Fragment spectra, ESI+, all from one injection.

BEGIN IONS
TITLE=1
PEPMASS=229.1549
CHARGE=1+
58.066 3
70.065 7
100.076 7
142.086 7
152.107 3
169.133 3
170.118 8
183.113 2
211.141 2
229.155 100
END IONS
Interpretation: Fragments: 170.118 C9H16NO2+, 169.133 C9H17N2O+, 152.107 C9H14NO+, 142.086 C7H12NO2+, 100.076 C5H10NO+, 70.065 C4H8N+. Ion formula probably C11H21N2O3+. Confidence 0.89. Retention 26 s.

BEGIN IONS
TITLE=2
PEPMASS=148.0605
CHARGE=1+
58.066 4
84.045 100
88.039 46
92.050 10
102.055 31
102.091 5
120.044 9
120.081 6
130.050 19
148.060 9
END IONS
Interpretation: Peaks explained: 130.050 C5H8NO3+, 102.055 C4H8NO2+, 88.039 C3H6NO2+, 84.045 C4H6NO+. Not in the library, but it fragments like a known compound (CC(O)CNC(CO)C(=O)O) offset by -16.0313 = -CH4. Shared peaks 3, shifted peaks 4. So [M+H]+ of C5H9NO4. The formula is firmer than the structure. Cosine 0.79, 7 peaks. Retention 26 s.

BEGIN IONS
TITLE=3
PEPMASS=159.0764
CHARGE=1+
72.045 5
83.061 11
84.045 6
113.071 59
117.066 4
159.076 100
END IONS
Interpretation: [M+H]+ of 5-hydroxyectoine (C6H10N2O3); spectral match. OC1CNC(C)=NC1C(=O)O. Retention 19 s.

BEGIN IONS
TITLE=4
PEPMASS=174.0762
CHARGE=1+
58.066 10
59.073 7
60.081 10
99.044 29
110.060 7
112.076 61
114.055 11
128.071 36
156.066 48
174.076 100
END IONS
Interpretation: Main product ions: 156.066 C7H10NO3+, 112.076 C6H10NO+. Composition C7H12NO4+; not identified further. Confidence 0.98. Retention 24 s.

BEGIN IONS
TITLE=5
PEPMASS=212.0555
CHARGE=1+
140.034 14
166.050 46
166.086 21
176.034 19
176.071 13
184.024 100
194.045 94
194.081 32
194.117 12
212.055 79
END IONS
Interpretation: Likely formula C9H9NO5 ([M+H]+, ion C9H10NO5+). Confidence 0.85. Retention 28 s.
Ranked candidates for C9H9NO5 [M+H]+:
DIMBOA, COc1ccc2c(c1)OC(O)C(=O)N2O 17%
none of these 83%

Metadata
Source given for the study: environmental samples
Mass spectrometer: Q Exactive
Method: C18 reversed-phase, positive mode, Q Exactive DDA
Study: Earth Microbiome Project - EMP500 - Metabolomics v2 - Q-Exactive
